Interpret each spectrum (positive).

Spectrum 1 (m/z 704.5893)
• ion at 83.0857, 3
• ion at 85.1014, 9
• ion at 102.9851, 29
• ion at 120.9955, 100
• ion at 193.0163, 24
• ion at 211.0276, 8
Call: Unassigned. Elutes at 21.7 min.

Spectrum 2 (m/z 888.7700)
• ion at 79.0545, 38 C6H7+
• ion at 81.0702, 92 C6H9+
• ion at 83.0859, 33 C6H11+
• ion at 91.0543, 22 C7H7+
• ion at 93.0701, 51 C7H9+
• ion at 95.0857, 100 C7H11+
• ion at 97.1013, 21 C7H13+
• ion at 107.0857, 38 C8H11+
• ion at 109.1014, 65 C8H13+
• ion at 119.0853, 26 C9H11+
• ion at 121.1016, 41 C9H13+
• ion at 123.1167, 20 C9H15+
• ion at 133.1018, 22 C10H13+
• ion at 135.1169, 40 C10H15+
• ion at 149.1328, 25 C11H17+
• ion at 161.1321, 24 C12H17+
• ion at 243.2106, 26 C18H27+
• ion at 261.2215, 54 C18H29O+
• ion at 277.2170, 28 C18H29O2+
• ion at 313.2737, 24 C19H37O3+
• ion at 573.4850, 31
• ion at 575.5034, 85 C37H67O4+
• ion at 577.5204, 57 C37H69O4+
• ion at 589.4817, 29 C37H65O5+
• ion at 591.4958, 24 C37H67O5+
• ion at 597.4881, 73
• ion at 615.4987, 79 C39H67O5+
• ion at 853.7257, 19 C55H97O6+
Call: Ion formula probably C55H102NO7+. Elutes at 21.9 min.

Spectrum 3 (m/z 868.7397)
• ion at 79.0545, 16 C6H7+
• ion at 81.0701, 46 C6H9+
• ion at 83.0855, 11 C6H11+
• ion at 91.0543, 8 C7H7+
• ion at 93.0700, 21 C7H9+
• ion at 95.0856, 46 C7H11+
• ion at 97.1012, 9 C7H13+
• ion at 105.0701, 9 C8H9+
• ion at 107.0856, 15 C8H11+
• ion at 109.1013, 24 C8H13+
• ion at 119.0856, 7 C9H11+
• ion at 121.1013, 22 C9H13+
• ion at 123.1168, 13 C9H15+
• ion at 133.1013, 8 C10H13+
• ion at 135.1169, 16 C10H15+
• ion at 137.1326, 7 C10H17+
• ion at 147.1167, 8 C11H15+
• ion at 149.1327, 9 C11H17+
• ion at 161.1327, 8 C12H17+
• ion at 163.1484, 6 C12H19+
• ion at 261.2211, 7 C18H29O+
• ion at 263.2382, 6 C18H31O+
• ion at 337.2731, 5 C21H37O3+
• ion at 571.4721, 100 C37H63O4+
• ion at 573.4869, 23 C37H65O4+
• ion at 597.4882, 24 C39H65O4+
• ion at 599.5032, 36 C39H67O4+
Call: Level 3: TG 52:6 | C55H94O6 | [M+NH4]+. Only the total of carbons and double bonds is known. Elutes at 21.9 min.

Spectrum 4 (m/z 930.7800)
• ion at 79.0545, 20 C6H7+
• ion at 81.0702, 75 C6H9+
• ion at 83.0858, 21 C6H11+
• ion at 91.0544, 6 C7H7+
• ion at 93.0701, 26 C7H9+
• ion at 95.0856, 58 C7H11+
• ion at 97.1012, 19 C7H13+
• ion at 99.0803, 18 C6H11O+
• ion at 105.0702, 10 C8H9+
• ion at 107.0856, 25 C8H11+
• ion at 109.1013, 28 C8H13+
• ion at 119.0856, 9 C9H11+
• ion at 121.1013, 27 C9H13+
• ion at 133.1012, 10 C10H13+
• ion at 135.1170, 26 C10H15+
• ion at 147.1175, 10 C11H15+
• ion at 265.2525, 7 C18H33O+
• ion at 275.2014, 16 C18H27O2+
• ion at 293.2109, 100 C18H29O3+
• ion at 339.2896, 9 C21H39O3+
• ion at 351.2522, 8 C21H35O4+
• ion at 501.3935, 9 C32H53O4+
• ion at 503.4066, 8
• ion at 599.5007, 10
• ion at 601.5211, 83 C39H69O4+
• ion at 603.5289, 31
• ion at 631.4925, 87 C39H67O6+
• ion at 633.5078, 24 C39H69O6+
Call: Best formula C57H100O8 as [M+NH4]+; not identified further. Elutes at 22.0 min.

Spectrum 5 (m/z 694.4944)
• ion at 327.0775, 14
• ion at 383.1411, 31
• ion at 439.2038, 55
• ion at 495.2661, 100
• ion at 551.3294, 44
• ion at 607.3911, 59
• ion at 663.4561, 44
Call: No confident match or formula. Elutes at 22.0 min.

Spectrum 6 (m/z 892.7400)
• ion at 79.0545, 31 C6H7+
• ion at 81.0701, 58 C6H9+
• ion at 83.0857, 10 C6H11+
• ion at 91.0543, 18 C7H7+
• ion at 93.0700, 46 C7H9+
• ion at 95.0856, 54 C7H11+
• ion at 97.1013, 7 C7H13+
• ion at 105.0700, 16 C8H9+
• ion at 107.0856, 29 C8H11+
• ion at 109.1013, 27 C8H13+
• ion at 119.0857, 18 C9H11+
• ion at 121.1013, 35 C9H13+
• ion at 123.1169, 11 C9H15+
• ion at 131.0856, 12 C10H11+
• ion at 133.1012, 18 C10H13+
• ion at 135.1169, 27 C10H15+
• ion at 145.1013, 10 C11H13+
• ion at 147.1170, 16 C11H15+
• ion at 149.1327, 14 C11H17+
• ion at 159.1171, 10 C12H15+
• ion at 161.1325, 12 C12H17+
• ion at 163.1480, 8 C12H19+
• ion at 173.1325, 9 C13H17+
• ion at 175.1484, 7 C13H19+
• ion at 261.2213, 23 C18H29O+
• ion at 317.2477, 7 C21H33O2+
• ion at 595.4722, 47 C39H63O4+
• ion at 597.4883, 100 C39H65O4+
Call: triacylglycerol; TG 54:8; C57H94O6; [M+NH4]+. Only the total of carbons and double bonds is known. Elutes at 22.1 min.

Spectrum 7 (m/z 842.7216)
• ion at 79.0546, 23 C6H7+
• ion at 81.0702, 71 C6H9+
• ion at 85.1014, 10 C6H13+
• ion at 91.0545, 10 C7H7+
• ion at 93.0699, 32 C7H9+
• ion at 95.0856, 78 C7H11+
• ion at 97.1012, 7 C7H13+
• ion at 105.0699, 12 C8H9+
• ion at 107.0856, 26 C8H11+
• ion at 109.1012, 38 C8H13+
• ion at 119.0856, 13 C9H11+
• ion at 121.1012, 36 C9H13+
• ion at 123.1169, 14 C9H15+
• ion at 135.1174, 12 C10H15+
• ion at 145.1007, 7 C11H13+
• ion at 147.1169, 8 C11H15+
• ion at 149.1329, 11 C11H17+
• ion at 161.1326, 8 C12H17+
• ion at 163.1478, 7 C12H19+
• ion at 261.2215, 12 C18H29O+
• ion at 337.2709, 7 C19H38NaO3+
• ion at 340.0308, 7
• ion at 545.4553, 79
• ion at 547.4728, 100
• ion at 569.4532, 14 C35H62NaO4+
• ion at 573.4862, 9
• ion at 597.4879, 54 C37H66NaO4+
• ion at 608.2036, 7
Call: The ion is C51H97NNaO6+. This ion alone may not settle the call. Elutes at 22.1 min.

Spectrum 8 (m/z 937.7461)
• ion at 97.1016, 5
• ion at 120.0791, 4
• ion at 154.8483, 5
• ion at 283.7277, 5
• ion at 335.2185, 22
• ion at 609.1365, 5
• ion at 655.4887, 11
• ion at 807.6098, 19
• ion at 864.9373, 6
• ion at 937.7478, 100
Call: Unknown. Elutes at 22.2 min.

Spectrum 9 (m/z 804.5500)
• ion at 81.0699, 6 C6H9+
• ion at 86.0965, 34 C5H12N+
• ion at 99.1136, 6
• ion at 114.1133, 6
• ion at 146.9817, 100 C2H5NaO4P+
• ion at 168.1645, 7
• ion at 208.8368, 6
• ion at 222.1701, 6 C10H24NO4+
• ion at 599.5059, 14 C39H67O4+
• ion at 621.4828, 86
• ion at 653.0543, 7
• ion at 745.4733, 32
• ion at 749.1015, 8
• ion at 804.5522, 25 precursor
Call: Likely formula C44H80NO8P ([M+Na]+, ion C44H80NNaO8P+). Likely class: Glycerophospholipids. Elutes at 22.4 min.

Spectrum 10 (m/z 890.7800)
• ion at 79.0546, 14 C6H7+
• ion at 81.0701, 69 C6H9+
• ion at 83.0858, 30 C6H11+
• ion at 85.1014, 16 C6H13+
• ion at 93.0700, 23 C7H9+
• ion at 95.0856, 75 C7H11+
• ion at 97.1013, 23 C7H13+
• ion at 107.0857, 17 C8H11+
• ion at 109.1013, 44 C8H13+
• ion at 111.1170, 10 C8H15+
• ion at 121.1013, 23 C9H13+
• ion at 123.1168, 21 C9H15+
• ion at 133.1013, 14 C10H13+
• ion at 135.1169, 21 C10H15+
• ion at 137.1325, 10 C10H17+
• ion at 147.1171, 12 C11H15+
• ion at 149.1327, 13 C11H17+
• ion at 155.1429, 12 C10H19O+
• ion at 261.2215, 21 C18H29O+
• ion at 313.2736, 11 C19H37O3+
• ion at 573.4870, 12 C37H65O4+
• ion at 575.5041, 81 C37H67O4+
• ion at 577.5196, 26 C37H69O4+
• ion at 591.4989, 45 C37H67O5+
• ion at 593.5144, 33 C37H69O5+
• ion at 599.5036, 26
• ion at 603.5338, 18 C39H71O4+
• ion at 617.5141, 100 C39H69O5+
Call: Ion formula probably C55H104NO7+. Elutes at 22.4 min.

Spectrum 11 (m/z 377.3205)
• ion at 81.0702, 11 C6H9+
• ion at 83.0858, 8 C6H11+
• ion at 95.0853, 7 C7H11+
• ion at 107.0852, 5 C8H11+
• ion at 156.1381, 5
• ion at 157.1014, 45 C12H13+
• ion at 159.1166, 20 C12H15+
• ion at 171.1164, 6 C13H15+
• ion at 213.1635, 6 C16H21+
• ion at 251.1804, 9 C19H23+
• ion at 252.1879, 6 C19H24+•
• ion at 253.1954, 8 C19H25+
• ion at 286.7965, 6
• ion at 293.2283, 6
• ion at 377.3213, 100 precursor
Call: The ion is C28H41+. Likely class: Steroids and steroid derivatives. Elutes at 22.7 min.

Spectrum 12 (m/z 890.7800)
• ion at 79.0545, 20 C6H7+
• ion at 81.0701, 88 C6H9+
• ion at 83.0857, 43 C6H11+
• ion at 85.1014, 21 C6H13+
• ion at 93.0700, 28 C7H9+
• ion at 95.0856, 96 C7H11+
• ion at 97.1014, 28 C7H13+
• ion at 107.0857, 20 C8H11+
• ion at 109.1013, 49 C8H13+
• ion at 121.1013, 35 C9H13+
• ion at 123.1168, 22 C9H15+
• ion at 133.1012, 12 C10H13+
• ion at 135.1170, 24 C10H15+
• ion at 147.1169, 13 C11H15+
• ion at 149.1327, 15 C11H17+
• ion at 163.1484, 13 C12H19+
• ion at 243.2112, 12 C18H27+
• ion at 261.2212, 29 C18H29O+
• ion at 263.2369, 12 C18H31O+
• ion at 279.2319, 16 C18H31O2+
• ion at 313.2725, 12 C19H37O3+
• ion at 575.5037, 81 C37H67O4+
• ion at 577.5189, 58 C37H69O4+
• ion at 591.4987, 77 C37H67O5+
• ion at 593.5123, 23 C37H69O5+
• ion at 599.5034, 30
• ion at 603.5364, 33 C39H71O4+
• ion at 617.5140, 100 C39H69O5+
Call: Ion formula probably C55H104NO7+. Elutes at 22.8 min.

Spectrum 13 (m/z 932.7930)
• ion at 79.0547, 13 C6H7+
• ion at 81.0701, 100 C6H9+
• ion at 83.0859, 37 C6H11+
• ion at 91.0547, 9 C7H7+
• ion at 93.0698, 45 C7H9+
• ion at 95.0857, 80 C7H11+
• ion at 97.1013, 32 C7H13+
• ion at 105.0696, 11 C8H9+
• ion at 107.0857, 32 C8H11+
• ion at 109.1016, 53 C8H13+
• ion at 111.1173, 14 C8H15+
• ion at 121.1011, 43 C9H13+
• ion at 123.1167, 24 C9H15+
• ion at 135.1169, 25 C10H15+
• ion at 137.1323, 8 C10H17+
• ion at 149.1322, 11 C11H17+
• ion at 261.2203, 10 C18H29O+
• ion at 263.2366, 9 C18H31O+
• ion at 265.2512, 10
• ion at 277.2165, 13 C18H29O2+
• ion at 293.2110, 9 C18H29O3+
• ion at 339.2913, 15 C21H39O3+
• ion at 599.4996, 10
• ion at 601.5211, 69 C39H69O4+
• ion at 603.5359, 40 C39H71O4+
• ion at 615.4967, 27 C39H67O5+
• ion at 633.5099, 42 C39H69O6+
• ion at 635.5244, 25 C39H71O6+
Call: Likely formula C57H102O8 ([M+NH4]+, ion C57H106NO8+). Likely class: Glycerolipids. Elutes at 22.8 min.

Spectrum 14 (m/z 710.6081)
• ion at 81.0701, 8 C6H9+
• ion at 83.0858, 6 C6H11+
• ion at 93.0701, 4 C7H9+
• ion at 95.0855, 5 C7H11+
• ion at 107.0855, 6 C8H11+
• ion at 109.1016, 4 C8H13+
• ion at 119.0857, 3
• ion at 121.1013, 4
• ion at 135.1174, 3
• ion at 145.1012, 4
• ion at 149.1324, 4 C11H17+
• ion at 155.0853, 3
• ion at 157.1015, 25 C12H13+
• ion at 159.1171, 21 C12H15+
• ion at 171.1168, 6 C13H15+
• ion at 173.0962, 6 C12H13O+
• ion at 175.1117, 5 C12H15O+
• ion at 197.1321, 4
• ion at 251.1799, 4
• ion at 377.3206, 100 C28H41+
• ion at 393.3152, 9 C28H41O+
Call: Likely formula C46H76O4 ([M+NH4]+, ion C46H80NO4+). Likely class: Steroids and steroid derivatives. Elutes at 22.8 min.
Possible structures for C46H76O4 [M+NH4]+ (probability): CCCCCC=CCC=CCCCCCCCC(=O)OC1C=C2C3CCC(C(C)C=CC(C)C(C)C)C3(C)CCC2C2(C)CCC(O)CC12O (0.06) | CCCCCCCCC=CCCCCCCCC(=O)OC1CCC2(C)C3CCC4(C)C(C(C)C=CC(C)C(C)C)CCC4C34C=CC2(C1)OO4 (in silico) (0.06) | CCCCCCCCC=CCCCCCCCC(=O)OC1C2=C(CCC3(C)C2CCC3C(C)C=CC(C)C(C)C)C2(C)CCC(O)CC23OC13 (in silico) (0.04) | none of these (0.84)

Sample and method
Source: Serratia plymuthica
MS platform: Q-Exactive
Preparation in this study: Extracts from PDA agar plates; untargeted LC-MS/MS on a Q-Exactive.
Sample metadata: treatment: monoculture; medium: PDA agar
Data set: Fusarium - Serratia Interaction
Tags: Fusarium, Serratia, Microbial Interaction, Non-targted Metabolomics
